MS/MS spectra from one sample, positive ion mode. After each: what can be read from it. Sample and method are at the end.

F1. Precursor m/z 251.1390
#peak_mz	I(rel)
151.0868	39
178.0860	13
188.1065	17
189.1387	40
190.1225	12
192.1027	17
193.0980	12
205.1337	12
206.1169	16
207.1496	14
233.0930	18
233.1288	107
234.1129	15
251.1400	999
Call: Ion formula C13H19N2O3+; adduct and structure open. Elutes at 134 s.
Fragment ions: 151.0868: C8H11N2O+ (loss of C5H8O2) | 178.0860: C10H12NO2+ (loss of C3H7NO) | 188.1065: C12H14NO+ (loss of CH5NO2) | 189.1387: C12H17N2+ (loss of CH2O3) | 190.1225: C12H16NO+ (loss of CH3NO2) | 192.1027: C11H14NO2+ (loss of C2H5NO) | 193.0980: C10H13N2O2+ (loss of C3H6O) | 205.1337: C12H17N2O+ (loss of CH2O2) | 206.1169: C12H16NO2+ (loss of CH3NO) | 207.1496: C12H19N2O+ (loss of CO2) | 233.1288: C13H17N2O2+ (loss of H2O) | 234.1129: C13H16NO3+ (loss of NH3) | 251.1400: C13H19N2O3+ precursor

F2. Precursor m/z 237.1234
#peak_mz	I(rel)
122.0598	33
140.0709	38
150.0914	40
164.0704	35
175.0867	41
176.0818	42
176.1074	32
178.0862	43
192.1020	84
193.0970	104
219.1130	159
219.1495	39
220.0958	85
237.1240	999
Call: Ion formula C12H17N2O3+; adduct and structure open. Elutes at 136 s.
Fragment ions: 122.0598: C7H8NO+ (loss of C5H9NO2) | 140.0709: C7H10NO2+ (loss of C5H7NO) | 150.0914: C9H12NO+ (loss of C3H5NO2) | 164.0704: C9H10NO2+ (loss of C3H7NO) | 175.0867: C10H11N2O+ (loss of C2H6O2) | 176.1074: C11H14NO+ (loss of CH3NO2) | 178.0862: C10H12NO2+ (loss of C2H5NO) | 192.1020: C11H14NO2+ (loss of CH3NO) | 193.0970: C10H13N2O2+ (loss of C2H4O) | 219.1130: C12H15N2O2+ (loss of H2O) | 237.1240: C12H17N2O3+ precursor

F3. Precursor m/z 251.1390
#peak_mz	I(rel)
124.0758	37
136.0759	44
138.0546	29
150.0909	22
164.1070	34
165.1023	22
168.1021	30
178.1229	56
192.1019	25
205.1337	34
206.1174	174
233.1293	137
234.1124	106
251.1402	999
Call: Ion formula C13H19N2O3+; adduct and structure open. Elutes at 146 s.
Fragment ions: 124.0758: C7H10NO+ (loss of C6H9NO2) | 136.0759: C8H10NO+ (loss of C5H9NO2) | 138.0546: C7H8NO2+ (loss of C6H11NO) | 150.0909: C9H12NO+ (loss of C4H7NO2) | 164.1070: C10H14NO+ (loss of C3H5NO2) | 165.1023: C9H13N2O+ (loss of C4H6O2) | 168.1021: C9H14NO2+ (loss of C4H5NO) | 178.1229: C11H16NO+ (loss of C2H3NO2) | 192.1019: C11H14NO2+ (loss of C2H5NO) | 205.1337: C12H17N2O+ (loss of CH2O2) | 206.1174: C12H16NO2+ (loss of CH3NO) | 233.1293: C13H17N2O2+ (loss of H2O) | 234.1124: C13H16NO3+ (loss of NH3) | 251.1402: C13H19N2O3+ precursor

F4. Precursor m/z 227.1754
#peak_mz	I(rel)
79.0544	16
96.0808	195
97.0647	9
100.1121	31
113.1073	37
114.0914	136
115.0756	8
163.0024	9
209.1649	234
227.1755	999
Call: Ion formula C12H23N2O2+; adduct and structure open. Elutes at 152 s.
Fragment ions: 79.0544: C6H7+ (loss of C6H16N2O2) | 96.0808: C6H10N+ (loss of C6H13NO2) | 100.1121: C6H14N+ (loss of C6H9NO2) | 113.1073: C6H13N2+ (loss of C6H10O2) | 114.0914: C6H12NO+ (loss of C6H11NO) | 209.1649: C12H21N2O+ (loss of H2O) | 227.1755: C12H23N2O2+ precursor

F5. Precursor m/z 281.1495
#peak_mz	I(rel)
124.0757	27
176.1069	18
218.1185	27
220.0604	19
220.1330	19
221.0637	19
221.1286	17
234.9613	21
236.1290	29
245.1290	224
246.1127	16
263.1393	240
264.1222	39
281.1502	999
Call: Ion formula probably C14H21N2O4+. Elutes at 151 s.
Fragment ions: 124.0757: C7H10NO+ (loss of C7H11NO3) | 176.1069: C11H14NO+ (loss of C3H7NO3) | 218.1185: C13H16NO2+ (loss of CH5NO2) | 220.1330: C13H18NO2+ (loss of CH3NO2) | 221.1286: C12H17N2O2+ (loss of C2H4O2) | 236.1290: C13H18NO3+ (loss of CH3NO) | 245.1290: C14H17N2O2+ (loss of 2 H2O) | 246.1127: C14H16NO3+ (loss of H2O + NH3) | 263.1393: C14H19N2O3+ (loss of H2O) | 264.1222: C14H18NO4+ (loss of NH3) | 281.1502: C14H21N2O4+ precursor

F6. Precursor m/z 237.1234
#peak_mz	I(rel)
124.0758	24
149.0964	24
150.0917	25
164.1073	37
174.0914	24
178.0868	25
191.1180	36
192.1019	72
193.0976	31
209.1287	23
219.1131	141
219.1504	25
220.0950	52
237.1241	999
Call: Ion formula C12H17N2O3+; adduct and structure open. Elutes at 141 s.
Fragment ions: 124.0758: C7H10NO+ (loss of C5H7NO2) | 149.0964: C10H13O+ (loss of C2H4N2O2) | 150.0917: C9H12NO+ (loss of C3H5NO2) | 164.1073: C10H14NO+ (loss of C2H3NO2) | 174.0914: C11H12NO+ (loss of CH5NO2) | 178.0868: C10H12NO2+ (loss of C2H5NO) | 191.1180: C11H15N2O+ (loss of CH2O2) | 192.1019: C11H14NO2+ (loss of CH3NO) | 193.0976: C10H13N2O2+ (loss of C2H4O) | 209.1287: C11H17N2O2+ (loss of CO) | 219.1131: C12H15N2O2+ (loss of H2O) | 237.1241: C12H17N2O3+ precursor

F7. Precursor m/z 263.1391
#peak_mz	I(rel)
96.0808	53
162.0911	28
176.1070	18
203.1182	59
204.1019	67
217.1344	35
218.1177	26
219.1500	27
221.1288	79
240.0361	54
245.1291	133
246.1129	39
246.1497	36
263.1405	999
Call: Ion formula C14H19N2O3+; adduct and structure open. Elutes at 162 s.
Fragment ions: 96.0808: C6H10N+ (loss of C8H9NO3) | 162.0911: C10H12NO+ (loss of C4H7NO2) | 176.1070: C11H14NO+ (loss of C3H5NO2) | 203.1182: C12H15N2O+ (loss of C2H4O2) | 204.1019: C12H14NO2+ (loss of C2H5NO) | 217.1344: C13H17N2O+ (loss of CH2O2) | 218.1177: C13H16NO2+ (loss of CH3NO) | 219.1500: C13H19N2O+ (loss of CO2) | 221.1288: C12H17N2O2+ (loss of C2H2O) | 245.1291: C14H17N2O2+ (loss of H2O) | 246.1129: C14H16NO3+ (loss of NH3) | 263.1405: C14H19N2O3+ precursor

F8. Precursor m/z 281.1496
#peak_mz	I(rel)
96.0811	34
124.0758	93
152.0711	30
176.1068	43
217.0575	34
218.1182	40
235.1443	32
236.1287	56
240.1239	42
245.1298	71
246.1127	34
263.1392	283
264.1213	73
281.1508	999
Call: Ion formula C14H21N2O4+; adduct and structure open. Elutes at 166 s.
Fragment ions: 96.0811: C6H10N+ (loss of C8H11NO4) | 124.0758: C7H10NO+ (loss of C7H11NO3) | 152.0711: C8H10NO2+ (loss of C6H11NO2) | 176.1068: C11H14NO+ (loss of C3H7NO3) | 218.1182: C13H16NO2+ (loss of CH5NO2) | 235.1443: C13H19N2O2+ (loss of CH2O2) | 236.1287: C13H18NO3+ (loss of CH3NO) | 240.1239: C12H18NO4+ (loss of C2H3N) | 246.1127: C14H16NO3+ (loss of H2O + NH3) | 263.1392: C14H19N2O3+ (loss of H2O) | 281.1508: C14H21N2O4+ precursor

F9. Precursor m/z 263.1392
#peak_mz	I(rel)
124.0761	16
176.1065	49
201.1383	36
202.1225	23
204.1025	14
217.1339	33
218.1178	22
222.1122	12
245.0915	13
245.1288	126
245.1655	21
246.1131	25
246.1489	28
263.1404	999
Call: Ion formula C14H19N2O3+; adduct and structure open. Elutes at 170 s.
Fragment ions: 124.0761: C7H10NO+ (loss of C7H9NO2) | 176.1065: C11H14NO+ (loss of C3H5NO2) | 201.1383: C13H17N2+ (loss of CH2O3) | 202.1225: C13H16NO+ (loss of CH3NO2) | 204.1025: C12H14NO2+ (loss of C2H5NO) | 217.1339: C13H17N2O+ (loss of CH2O2) | 218.1178: C13H16NO2+ (loss of CH3NO) | 222.1122: C12H16NO3+ (loss of C2H3N) | 245.1288: C14H17N2O2+ (loss of H2O) | 246.1131: C14H16NO3+ (loss of NH3) | 263.1404: C14H19N2O3+ precursor

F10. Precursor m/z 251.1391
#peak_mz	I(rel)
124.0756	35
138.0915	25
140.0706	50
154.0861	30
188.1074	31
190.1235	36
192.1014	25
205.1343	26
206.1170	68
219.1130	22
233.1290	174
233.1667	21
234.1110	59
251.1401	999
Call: Ion formula C13H19N2O3+; adduct and structure open. Elutes at 162 s.
Fragment ions: 124.0756: C7H10NO+ (loss of C6H9NO2) | 138.0915: C8H12NO+ (loss of C5H7NO2) | 140.0706: C7H10NO2+ (loss of C6H9NO) | 154.0861: C8H12NO2+ (loss of C5H7NO) | 188.1074: C12H14NO+ (loss of CH5NO2) | 190.1235: C12H16NO+ (loss of CH3NO2) | 192.1014: C11H14NO2+ (loss of C2H5NO) | 205.1343: C12H17N2O+ (loss of CH2O2) | 206.1170: C12H16NO2+ (loss of CH3NO) | 219.1130: C12H15N2O2+ (loss of CH4O) | 233.1290: C13H17N2O2+ (loss of H2O) | 251.1401: C13H19N2O3+ precursor

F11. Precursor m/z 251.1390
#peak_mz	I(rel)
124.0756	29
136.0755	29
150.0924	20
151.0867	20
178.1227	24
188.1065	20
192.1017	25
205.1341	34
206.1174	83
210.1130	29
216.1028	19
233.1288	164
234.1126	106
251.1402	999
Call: Ion formula C13H19N2O3+; adduct and structure open. Elutes at 153 s.
Fragment ions: 124.0756: C7H10NO+ (loss of C6H9NO2) | 136.0755: C8H10NO+ (loss of C5H9NO2) | 151.0867: C8H11N2O+ (loss of C5H8O2) | 178.1227: C11H16NO+ (loss of C2H3NO2) | 188.1065: C12H14NO+ (loss of CH5NO2) | 192.1017: C11H14NO2+ (loss of C2H5NO) | 205.1341: C12H17N2O+ (loss of CH2O2) | 206.1174: C12H16NO2+ (loss of CH3NO) | 210.1130: C11H16NO3+ (loss of C2H3N) | 216.1028: C13H14NO2+ (loss of H2O + NH3) | 233.1288: C13H17N2O2+ (loss of H2O) | 234.1126: C13H16NO3+ (loss of NH3) | 251.1402: C13H19N2O3+ precursor

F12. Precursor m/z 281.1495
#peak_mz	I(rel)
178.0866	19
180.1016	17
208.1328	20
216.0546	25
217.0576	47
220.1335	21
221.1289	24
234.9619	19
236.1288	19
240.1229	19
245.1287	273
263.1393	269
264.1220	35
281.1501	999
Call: Ion formula C14H21N2O4+; adduct and structure open. Elutes at 156 s.
Possible structures for C14H20N2O4 [M+H]+ (probability): 1,6-bis(5-oxopyrrolidin-2-yl)hexane-1,6-dione, O=C1CCC(C(=O)CCCCC(=O)C2CCC(=O)N2)N1, p=0.17 | 1,2-bis(7-oxoazepan-2-yl)ethane-1,2-dione, O=C1CCCCC(C(=O)C(=O)C2CCCCC(=O)N2)N1, p=0.13 | CC1CC(CCC2CC(C)C(=O)NC2=O)C(=O)NC1=O, p=0.11 | not listed, p=0.59
Fragment ions: 178.0866: C10H12NO2+ (loss of C4H9NO2) | 180.1016: C10H14NO2+ (loss of C4H7NO2) | 208.1328: C12H18NO2+ (loss of C2H3NO2) | 220.1335: C13H18NO2+ (loss of CH3NO2) | 221.1289: C12H17N2O2+ (loss of C2H4O2) | 236.1288: C13H18NO3+ (loss of CH3NO) | 240.1229: C12H18NO4+ (loss of C2H3N) | 245.1287: C14H17N2O2+ (loss of 2 H2O) | 263.1393: C14H19N2O3+ (loss of H2O) | 281.1501: C14H21N2O4+ precursor

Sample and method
Source given for the study: environmental samples
Instrument: Q Exactive
Extract: solid phase extraction (PPL), methanol
Material: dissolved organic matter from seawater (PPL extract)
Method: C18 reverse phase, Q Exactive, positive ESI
Project: Lab ETNP 2017 and 2018
MassIVE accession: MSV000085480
